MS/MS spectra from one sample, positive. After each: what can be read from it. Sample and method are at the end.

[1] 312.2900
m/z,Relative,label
95.0856,5.0,C7H11+
97.1013,8.7,C7H13+
109.1013,6.6,C8H13+
111.1169,6.1,C8H15+
123.1169,5.5,C9H15+ (loss of C10H23NO2)
151.1118,3.4,
245.2264,13.1,C18H29+ (loss of CH9NO2)
253.2525,81.2,C17H33O+ (loss of C2H5NO)
263.2368,15.5,C18H31O+ (loss of CH7NO)
281.2475,100.0,C18H33O2+ (loss of CH5N)
284.2950,8.5,C18H38NO+ (loss of CO)
294.2791,7.4,C19H36NO+ (loss of H2O)
312.2898,58.3,precursor
Call: The ion is C19H38NO2+. tR 22.0 min.

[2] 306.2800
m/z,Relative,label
95.0857,20.2,C7H11+
97.1013,5.0,C7H13+
99.0806,5.0,C6H11O+
109.1013,23.8,C8H13+ (loss of C12H23NO)
110.0964,3.6,C7H12N+ (loss of C13H24O)
113.0962,11.0,C7H13O+ (loss of C13H23N)
123.1170,11.2,C9H15+ (loss of C11H21NO)
124.1122,6.8,C8H14N+ (loss of C12H22O)
127.1118,41.0,C8H15O+ (loss of C12H21N)
137.1325,4.8,C10H17+ (loss of C10H19NO)
138.1280,6.0,C9H16N+ (loss of C11H20O)
141.1274,14.2,C9H17O+ (loss of C11H19N)
152.1436,5.4,C10H18N+ (loss of C10H18O)
155.1431,18.1,C10H19O+ (loss of C10H17N)
166.1590,14.9,C11H20N+ (loss of C9H16O)
169.1587,3.3,C11H21O+ (loss of C9H15N)
176.1433,4.7,C12H18N+ (loss of C8H18O)
180.1747,30.1,C12H22N+ (loss of C8H14O)
190.1587,6.2,C13H20N+ (loss of C7H16O)
194.1904,3.8,C13H24N+ (loss of C7H12O)
204.1742,4.3,C14H22N+ (loss of C6H14O)
208.1696,4.6,C13H22NO+ (loss of C7H14)
218.1900,4.6,C15H24N+ (loss of C5H12O)
226.1800,4.7,
236.2014,3.5,C15H26NO+ (loss of C5H10)
278.2842,17.9,C19H36N+ (loss of CO)
288.2686,15.5,C20H34N+ (loss of H2O)
306.2790,100.0,precursor
Call: The ion is C20H36NO+. tR 22.1 min.

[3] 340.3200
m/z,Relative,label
95.0856,4.5,C7H11+
97.1013,6.5,C7H13+
109.1013,4.5,C8H13+
111.1170,4.1,C8H15+
123.1170,3.0,
141.1274,2.5,
228.1954,2.6,
284.2950,3.9,C18H38NO+ (loss of C3H4O)
295.2994,2.8,
298.3106,75.5,C19H40NO+ (loss of C2H2O)
305.2842,2.6,
312.3261,29.7,C20H42NO+ (loss of CO)
322.3069,2.8,
340.3212,100.0,precursor
Call: The ion is C21H42NO2+. tR 22.1 min.

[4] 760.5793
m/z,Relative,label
117.0910,5.3,C6H13O2+
133.0859,37.4,
177.1120,11.0,
184.0733,100.0,C5H15NO4P+
Call: [M+H]+ of PC 34:1, C42H82NO8P (rule-based lipid annotation). Sum composition; the individual chains are not resolved. tR 22.3 min.

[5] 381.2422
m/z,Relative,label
95.0857,4.2,C7H11+
97.1012,6.0,C7H13+
107.0493,6.1,C7H7O+
109.1013,8.7,C8H13+
121.0286,4.3,C7H5O2+
123.1169,6.9,C9H15+
135.0805,44.2,C9H11O+
149.0597,100.0,C9H9O2+
149.0961,7.9,C10H13O+
151.0753,11.5,C9H11O2+
151.1481,6.5,C11H19+
163.1116,10.5,C11H15O+
175.1116,6.7,C12H15O+
179.1066,7.5,C11H15O2+
189.1273,3.6,
201.1273,12.6,C14H17O+ (loss of C11H16O2)
203.1429,33.3,C14H19O+ (loss of C11H14O2)
217.1585,4.2,C15H21O+ (loss of C10H12O2)
231.1743,3.4,
241.1587,9.8,C17H21O+ (loss of C8H12O2)
259.1693,25.7,C17H23O2+ (loss of C8H10O)
311.1647,4.2,C20H23O3+ (loss of C5H10)
325.1932,7.6,
345.3156,3.3,
363.2314,6.1,C25H31O2+ (loss of H2O)
363.3258,18.0,
381.2424,18.9,precursor
Call: Ion formula probably C25H33O3+. tR 22.5 min.

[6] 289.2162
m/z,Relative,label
95.0858,1.6,C7H11+ (loss of C12H18O2)
109.1013,2.3,C8H13+ (loss of C11H16O2)
111.1171,2.6,C8H15+ (loss of C11H14O2)
121.1014,2.5,C9H13+ (loss of C10H16O2)
123.1169,2.1,C9H15+ (loss of C10H14O2)
135.0806,4.4,C9H11O+ (loss of C10H18O)
135.1171,2.0,C10H15+ (loss of C9H14O2)
149.0598,17.3,C9H9O2+ (loss of C10H20)
149.0963,2.0,C10H13O+ (loss of C9H16O)
149.1326,2.0,C11H17+ (loss of C8H12O2)
159.0807,3.8,C11H11O+ (loss of C8H18O)
163.1118,1.9,C11H15O+ (loss of C8H14O)
163.1484,2.1,C12H19+ (loss of C7H10O2)
175.1119,1.9,C12H15O+ (loss of C7H14O)
177.0912,4.9,C11H13O2+ (loss of C8H16)
177.1639,2.3,C13H21+ (loss of C6H8O2)
187.1118,10.2,C13H15O+ (loss of C6H14O)
191.1068,16.6,C12H15O2+ (loss of C7H14)
191.1791,2.4,C14H23+ (loss of C5H6O2)
201.1274,2.5,C14H17O+ (loss of C5H12O)
205.1223,5.5,C13H17O2+ (loss of C6H12)
205.1950,1.6,C15H25+ (loss of C4H4O2)
215.1430,3.6,C15H19O+ (loss of C4H10O)
219.1380,2.8,C14H19O2+ (loss of C5H10)
232.1694,1.7,
233.1539,4.9,C15H21O2+ (loss of C4H8)
271.2061,5.5,C19H27O+ (loss of H2O)
289.2165,100.0,precursor
Call: The ion is C19H29O2+. tR 22.5 min.

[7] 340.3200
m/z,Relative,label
95.0856,4.7,C7H11+
97.1012,3.0,
109.1012,4.6,C8H13+
267.2680,6.4,C18H35O+ (loss of C3H7NO)
280.2997,3.9,
298.3103,100.0,C19H40NO+ (loss of C2H2O)
312.3259,17.3,C20H42NO+ (loss of CO)
340.3215,19.7,precursor
Call: The ion is C21H42NO2+. tR 23.3 min.
Structure candidates for C21H41NO2 [M+H]+, most likely first: N-acetyl-N-methyloctadecanamide, CCCCCCCCCCCCCCCCCC(=O)N(C)C(C)=O: 0.10; none of these: 0.90

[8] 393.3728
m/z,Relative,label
95.0857,39.5,C7H11+
97.1013,21.9,C7H13+
99.0806,5.2,C6H11O+
107.0857,8.2,C8H11+
109.1013,100.0,C8H13+
111.1170,17.4,C8H15+
113.0598,9.3,C6H9O2+
121.1012,13.6,C9H13+
123.0807,5.4,C8H11O+
123.1170,64.3,C9H15+
125.0962,5.7,C8H13O+
127.1119,10.2,C8H15O+
135.0804,12.4,C9H11O+
135.1170,11.1,C10H15+
137.0961,8.7,C9H13O+
137.1325,33.0,C10H17+
149.0598,16.7,
149.1327,13.3,C11H17+
151.1483,35.7,C11H19+
155.1069,6.8,C9H15O2+
163.1115,8.2,C11H15O+
163.1481,10.3,C12H19+
165.1637,10.3,C12H21+
177.1637,6.3,C13H21+
191.1795,6.3,C14H23+
229.1589,6.2,
337.1934,9.1,
376.2596,22.6,
Call: Ion formula probably C26H49O2+. tR 23.3 min.

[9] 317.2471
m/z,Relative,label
135.0805,2.1,C9H11O+ (loss of C12H22O)
149.0599,2.0,C9H9O2+ (loss of C12H24)
191.1067,43.7,C12H15O2+ (loss of C9H18)
233.1538,1.5,
299.2369,1.6,
317.2479,100.0,precursor
Call: The ion is C21H33O2+. tR 23.7 min.

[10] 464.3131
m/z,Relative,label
155.0105,3.6,
292.3001,100.0,C20H38N+ (loss of C3H9O6P)
310.3107,47.7,C20H40NO+ (loss of C3H7O5P)
390.2769,14.5,C20H41NO4P+ (loss of C3H6O2)
446.3031,24.7,C23H45NO5P+ (loss of H2O)
464.3132,26.1,precursor
Call: Lipid LPE O-18:2 (C23H46NO6P, [M+H]+); chains and positions are not fixed. tR 23.7 min.

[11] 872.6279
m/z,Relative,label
133.0860,12.7,C6H13O3+
309.2789,100.0,C20H37O2+
Call: C44H90NO15+; most likely C44H86O15 as [M+NH4]+. No structure assigned. tR 24.1 min.
Structure candidates for C44H86O15 [M+NH4]+, most likely first: CCCCCCCCC=CCCCCCCCC(=O)OCCOCCOCCOCCOCCOCCOCCOCCOCCOCCOCCOCCOCCO (in silico): 0.20; none of these: 0.80

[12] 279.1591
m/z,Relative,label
95.0856,7.3,C7H11+ (loss of C9H12O4)
107.0854,3.8,
109.1013,7.9,C8H13+ (loss of C8H10O4)
121.1015,4.0,C9H13+ (loss of C7H10O4)
123.1170,5.7,C9H15+ (loss of C7H8O4)
149.0234,100.0,C8H5O3+ (loss of C8H18O)
Call: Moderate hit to Dibutyl phthalate, c1(C(=O)OCCCC)ccccc1C(=O)OCCCC; C16H22O4 as [M+H]+. The formula is firmer than the structure. tR 24.1 min.

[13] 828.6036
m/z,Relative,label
133.0860,11.9,C6H13O3+
309.2790,100.0,C20H37O2+
Call: C42H86NO14+; most likely C42H82O14 as [M+NH4]+. No structure assigned. tR 24.3 min.
Structure candidates for C42H82O14 [M+NH4]+, most likely first: CCCCCCCCC=CCCCCCCCC(=O)OCCOCCOCCOCCOCCOCCOCCOCCOCCOCCOCCOCCO: 0.49; CCCCCCCCC=CCCCCCCCC(=O)C(O)COCCOCCOCCOCCOCCOCCOCCOCCOCCOCCOCCO: 0.13; none of these: 0.38

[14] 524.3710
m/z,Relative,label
104.1073,55.4,C5H14NO+
184.0735,100.0,C5H15NO4P+
506.3606,11.0,C26H53NO6P+ (loss of H2O)
524.3712,25.5,precursor
Call: lysophosphatidylcholine; LPC 18:0; C26H54NO7P; [M+H]+. The spectrum gives chain length, not branching or attachment site. tR 24.4 min.

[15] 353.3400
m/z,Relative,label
95.0857,47.7,C7H11+
97.1013,46.7,C7H13+
107.0855,5.3,C8H11+
109.1013,100.0,C8H13+
111.1170,49.6,C8H15+
121.1012,8.6,C9H13+
123.1169,75.2,C9H15+
125.1326,14.8,C9H17+
127.1118,17.2,C8H15O+
135.1169,10.2,C10H15+
137.1325,45.1,C10H17+
149.1326,26.1,C11H17+
151.1482,53.3,C11H19+
163.1483,10.1,C12H19+ (loss of C11H26O2)
165.1638,16.5,C12H21+ (loss of C11H24O2)
167.1434,4.1,C11H19O+ (loss of C12H26O)
177.1637,10.7,C13H21+ (loss of C10H24O2)
179.1794,8.0,C13H23+ (loss of C10H22O2)
191.1794,30.5,C14H23+ (loss of C9H22O2)
193.1950,12.3,C14H25+ (loss of C9H20O2)
205.1945,6.1,
207.2104,4.5,C15H27+ (loss of C8H18O2)
233.2260,7.1,
247.2420,4.0,
275.2733,4.8,C20H35+ (loss of C3H10O2)
335.2948,7.9,
335.3277,4.1,
336.2981,4.9,
Call: C23H45O2+; most likely C23H44O2 as [M+H]+. No structure assigned. tR 24.5 min.

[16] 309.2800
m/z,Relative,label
95.0857,5.0,C7H11+
97.1013,4.7,C7H13+
109.1013,6.5,C8H13+
111.1170,3.1,C8H15+ (loss of C12H22O2)
113.0599,2.2,C6H9O2+ (loss of C14H28)
121.1012,0.9,C9H13+ (loss of C11H24O2)
123.1169,4.7,C9H15+ (loss of C11H22O2)
135.1169,1.1,C10H15+ (loss of C10H22O2)
137.0963,1.5,C9H13O+ (loss of C11H24O)
137.1324,2.7,C10H17+ (loss of C10H20O2)
141.0909,0.8,C8H13O2+ (loss of C12H24)
141.1276,1.1,C9H17O+ (loss of C11H20O)
149.1324,1.2,C11H17+ (loss of C9H20O2)
151.1114,1.1,C10H15O+ (loss of C10H22O)
151.1482,2.8,C11H19+ (loss of C9H18O2)
155.1068,2.4,C9H15O2+ (loss of C11H22)
155.1426,1.1,C10H19O+ (loss of C10H18O)
165.1638,2.4,C12H21+ (loss of C8H16O2)
179.1794,0.8,C13H23+ (loss of C7H14O2)
193.1940,0.8,C14H25+ (loss of C6H12O2)
207.2102,0.9,C15H27+ (loss of C5H10O2)
233.2267,1.7,C17H29+ (loss of C3H8O2)
251.2372,1.3,C17H31O+ (loss of C3H6O)
253.2161,1.4,C16H29O2+ (loss of C4H8)
273.2573,1.0,C20H33+ (loss of 2 H2O)
291.2650,2.1,
291.3023,1.8,
309.2778,100.0,precursor
Call: The ion is C20H37O2+. tR 25.1 min.

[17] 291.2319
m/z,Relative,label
95.0856,18.1,C7H11+ (loss of C12H20O2)
97.1013,4.2,C7H13+ (loss of C12H18O2)
107.0492,8.1,C7H7O+ (loss of C12H24O)
109.1012,17.8,C8H13+ (loss of C11H18O2)
119.0491,4.3,C8H7O+ (loss of C11H24O)
123.0444,3.4,C7H7O2+ (loss of C12H24)
123.0805,5.0,C8H11O+ (loss of C11H20O)
123.1168,15.6,C9H15+ (loss of C10H16O2)
125.1325,4.3,C9H17+ (loss of C10H14O2)
133.0648,9.6,C9H9O+ (loss of C10H22O)
135.0804,51.9,C9H11O+ (loss of C10H20O)
137.0596,3.6,C8H9O2+ (loss of C11H22)
137.1323,7.6,C10H17+ (loss of C9H14O2)
147.0804,14.4,C10H11O+ (loss of C9H20O)
149.0961,11.4,C10H13O+ (loss of C9H18O)
151.0753,33.7,C9H11O2+ (loss of C10H20)
151.1480,7.0,C11H19+ (loss of C8H12O2)
161.0960,25.6,C11H13O+ (loss of C8H18O)
163.1117,4.3,C11H15O+ (loss of C8H16O)
165.0909,38.0,C10H13O2+ (loss of C9H18)
175.1116,55.9,C12H15O+ (loss of C7H16O)
177.1276,6.3,C12H17O+ (loss of C7H14O)
179.1065,4.3,C11H15O2+ (loss of C8H16)
189.1272,8.3,C13H17O+ (loss of C6H14O)
203.1427,10.8,C14H19O+ (loss of C5H12O)
217.1582,7.6,C15H21O+ (loss of C4H10O)
273.2211,5.9,C19H29O+ (loss of H2O)
291.2312,100.0,precursor
Call: C19H31O2+; most likely C19H30O2 as [M+H]+. No structure assigned. tR 25.1 min.

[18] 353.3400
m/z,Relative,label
95.0857,47.9,C7H11+
97.1014,54.7,C7H13+
107.0857,4.3,C8H11+
109.1013,100.0,C8H13+
111.1170,50.0,C8H15+
121.1013,8.8,C9H13+
123.1170,77.0,C9H15+
125.0965,4.0,C8H13O+
125.1326,17.2,C9H17+
127.1119,15.5,C8H15O+
135.1171,10.1,C10H15+
137.1325,46.0,C10H17+
149.1326,28.2,C11H17+
151.1482,57.8,C11H19+
163.1481,9.1,C12H19+ (loss of C11H26O2)
165.1638,15.6,C12H21+ (loss of C11H24O2)
167.1432,4.1,C11H19O+ (loss of C12H26O)
177.1637,10.8,C13H21+ (loss of C10H24O2)
179.1797,7.4,C13H23+ (loss of C10H22O2)
191.1795,31.8,C14H23+ (loss of C9H22O2)
193.1949,9.6,C14H25+ (loss of C9H20O2)
205.1954,5.7,
207.2111,5.1,C15H27+ (loss of C8H18O2)
219.2104,3.6,
233.2261,6.5,
247.2431,4.5,
275.2732,4.0,
317.3202,3.8,
Call: C23H45O2+; most likely C23H44O2 as [M+H]+. No structure assigned. tR 25.5 min.

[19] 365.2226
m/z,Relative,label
251.0814,7.0,C15H11N2O2+ (loss of C8H18)
252.0894,46.5,C15H12N2O2+•
253.0972,98.8,C15H13N2O2+ (loss of C8H16)
265.0970,16.5,C16H13N2O2+ (loss of C7H16)
266.1006,4.4,
350.1991,10.6,C22H26N2O2+•
365.2224,100.0,precursor
Call: C23H29N2O2+; most likely C23H28N2O2 as [M+H]+. No structure assigned. Class: Anthracenes. tR 25.7 min.
Structure candidates for C23H28N2O2 [M+H]+, most likely first: 1-(methylamino)-4-(octylamino)anthracene-9,10-dione, CCCCCCCCNc1ccc(NC)c2c1C(=O)c1ccccc1C2=O: 0.47; 1-(2-ethylhexylamino)-4-(methylamino)anthracene-9,10-dione, CCCCC(CC)CNc1ccc(NC)c2c1C(=O)c1ccccc1C2=O: 0.18; none of these: 0.35

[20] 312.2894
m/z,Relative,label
95.0856,100.0,C7H11+
97.1013,54.2,C7H13+
99.0805,4.8,C6H11O+
109.1013,94.2,C8H13+
110.1046,3.2,
111.1169,21.9,C8H15+
123.1169,36.3,C9H15+ (loss of C10H23NO2)
125.1325,4.7,C9H17+ (loss of C10H21NO2)
137.1326,12.1,C10H17+ (loss of C9H21NO2)
151.1483,7.0,C11H19+ (loss of C8H19NO2)
179.1786,3.1,
193.1951,3.4,
249.2577,13.7,C18H33+ (loss of CH5NO2)
255.2682,16.2,C17H35O+ (loss of C2H3NO)
266.2852,4.2,C18H36N+ (loss of CH2O2)
267.2682,45.1,C18H35O+ (loss of CH3NO)
284.2946,22.2,C18H38NO+ (loss of CO)
294.2791,7.0,C19H36NO+ (loss of H2O)
Call: C19H38NO2+; most likely C19H37NO2 as [M+H]+. No structure assigned. tR 25.8 min.
Structure candidates for C19H37NO2 [M+H]+, most likely first: CCCCCCCCCCCCCCCC(=O)CCNC=O (in silico): 0.15; N-formyloctadecanamide, CCCCCCCCCCCCCCCCCC(=O)NC=O: 0.03; none of these: 0.82

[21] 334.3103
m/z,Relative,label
93.0701,1.7,
95.0857,6.3,C7H11+
97.1011,1.8,
107.0857,2.4,C8H11+
109.1013,5.0,C8H13+
110.0965,5.1,C7H12N+
121.1014,2.8,C9H13+
123.1170,3.3,C9H15+
124.1122,9.5,C8H14N+
135.1171,1.7,
138.1278,10.4,C9H16N+ (loss of C13H24O)
152.1434,8.0,C10H18N+ (loss of C12H22O)
163.1485,1.6,
166.1590,3.6,C11H20N+ (loss of C11H20O)
180.1746,14.8,C12H22N+ (loss of C10H18O)
190.1583,3.5,C13H20N+ (loss of C9H20O)
192.1745,2.5,C13H22N+ (loss of C9H18O)
194.1903,30.8,C13H24N+ (loss of C9H16O)
204.1750,1.9,
208.2059,8.5,C14H26N+ (loss of C8H14O)
306.3156,52.6,C21H40N+ (loss of CO)
316.3000,5.0,C22H38N+ (loss of H2O)
334.3089,100.0,precursor
Call: The ion is C22H40NO+. tR 25.9 min.

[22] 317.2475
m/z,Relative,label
95.0858,1.0,C7H11+
97.1013,2.0,C7H13+
109.1012,1.2,C8H13+
121.1012,0.8,
123.1168,0.7,
135.0805,1.8,C9H11O+ (loss of C12H22O)
135.1169,0.8,
149.0598,19.1,C9H9O2+ (loss of C12H24)
149.0965,1.0,C10H13O+ (loss of C11H20O)
149.1328,0.8,
163.1115,0.8,
173.0960,1.9,C12H13O+ (loss of C9H20O)
175.1117,0.8,
177.0909,1.2,C11H13O2+ (loss of C10H20)
187.1118,3.2,C13H15O+ (loss of C8H18O)
191.1068,3.2,C12H15O2+ (loss of C9H18)
191.1794,1.3,C14H23+ (loss of C7H10O2)
201.1273,12.2,C14H17O+ (loss of C7H16O)
215.1431,21.7,C15H19O+ (loss of C6H14O)
219.1380,1.3,C14H19O2+ (loss of C7H14)
229.1582,0.7,
233.1532,1.8,C15H21O2+ (loss of C6H12)
247.1693,0.9,C16H23O2+ (loss of C5H10)
299.2369,1.3,C21H31O+ (loss of H2O)
317.2477,100.0,precursor
Call: C21H33O2+; most likely C21H32O2 as [M+H]+. No structure assigned. tR 25.9 min.

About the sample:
Species: Homo sapiens
MS platform: LTQ Orbitrap Velos
Time: 12 h
Material: primary human airway epithelial cells
Method: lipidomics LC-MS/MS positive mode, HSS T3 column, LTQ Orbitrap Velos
Treatment: icMERS-CoV infection
Study: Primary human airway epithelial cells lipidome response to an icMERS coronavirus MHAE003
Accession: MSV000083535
